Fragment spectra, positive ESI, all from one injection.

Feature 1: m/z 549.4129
549.4117,100 "C31H58NaO6+ (precursor)"; 547.4251,2; 406.2993,2; 405.2966,12 "C23H42NaO4+"; 384.3168,8; 383.3167,32 "C23H43O4+"; 379.2724,2; 378.2687,5; 377.2669,22 "C21H38NaO4+"; 377.2042,2; 357.2993,3 "C21H41O4+"; 356.2885,13; 355.2849,70 "C21H39O4+"; 321.2462,1; 263.1609,8 "C14H24NaO3+"; 156.1468,3; 155.1435,24 "C10H19O+"; 138.1371,2; 137.1342,2; 128.1138,2; 127.1117,22 "C8H15O+"; 109.1006,2; 109.0749,1; 96.0899,2; 95.0854,6 "C7H11+"; 81.0687,2
Annotation: C31H58NaO6+; most likely C31H58O6 as [M+Na]+. No structure assigned. Likely class: Glycerolipids. Confidence 0.98. RT = 9.5 min

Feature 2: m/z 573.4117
573.4124,19 "C33H58NaO6+ (precursor)"; 571.3966,2; 319.1841,4; 318.1762,18; 317.1730,100 "C17H26NaO4+"; 315.1588,2
Annotation: C33H58NaO6+; most likely C33H58O6 as [M+Na]+. No structure assigned. Confidence 0.91. RT = 8.6 min

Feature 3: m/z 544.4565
405.2970,3; 384.3191,14; 383.3155,44 "C23H43O4+"; 357.2920,4; 356.2886,21; 355.2838,100 "C21H39O4+"; 355.2305,2; 327.2494,3; 283.2615,3; 281.1710,2; 264.1638,5; 263.1628,68 "C16H23O3+"; 230.1795,2; 229.1795,4; 201.1531,3; 159.1182,2; 156.1486,5; 155.1435,18 "C10H19O+"; 138.1339,4; 137.1315,6; 128.1174,3; 127.1123,20 "C8H15O+"; 109.1007,3; 96.0897,4; 95.0855,9 "C7H11+"; 81.0682,2
Annotation: C31H62NO6+; most likely C31H58O6 as [M+NH4]+. No structure assigned. Likely class: Glycerolipids. Confidence 0.96. RT = 9.5 min

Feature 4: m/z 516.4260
357.2907,4; 356.2879,23; 355.2845,100 "C21H39O4+"; 328.2561,11; 327.2538,66 "C19H35O4+"; 201.1490,4; 156.1464,2; 155.1431,20 "C10H19O+"; 137.1327,3; 128.1151,3; 127.1119,36 "C8H15O+"; 109.1017,9 "C8H13+"; 95.0853,3; 81.0690,2
Annotation: C29H58NO6+; most likely C29H54O6 as [M+NH4]+. No structure assigned. Likely class: Glycerolipids. Confidence 1.00. RT = 9.1 min

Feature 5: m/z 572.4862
570.7182,23; 570.3951,12; 570.0546,25; 569.7075,7; 569.3558,7; 525.1132,7; 503.0172,6; 385.3250,10; 384.3221,40; 383.3155,100 "C23H43O4+"; 313.2300,7; 313.0608,8; 309.2810,6 "C20H37O2+"; 295.9179,6; 289.1730,8; 263.9569,9; 263.1971,6; 263.1602,7; 229.1830,15 "C16H23N+•"; 213.9846,7; 201.1433,6; 200.1991,7; 165.1265,6 "C11H17O+"; 157.0991,6; 155.1435,55 "C10H19O+"; 137.1318,12 "C10H17+"; 95.0850,14 "C7H11+"; 91.0546,8 "C7H7+"
Annotation: [M+NH4]+ of TG 30:0, C33H62O6 (rule-based lipid annotation). RT = 9.9 min

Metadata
Sample origin: Homo sapiens
Acquired on: maXis
This injection: method: reverse phase C18, ESI positive, maXis Impact HD; clinical group: transplant recipients, chronic illness; side: Right; extract: methanol 100%; material: face skin swab; treatment: immunosuppressant therapy after organ transplant; time: clinic visit
Dataset: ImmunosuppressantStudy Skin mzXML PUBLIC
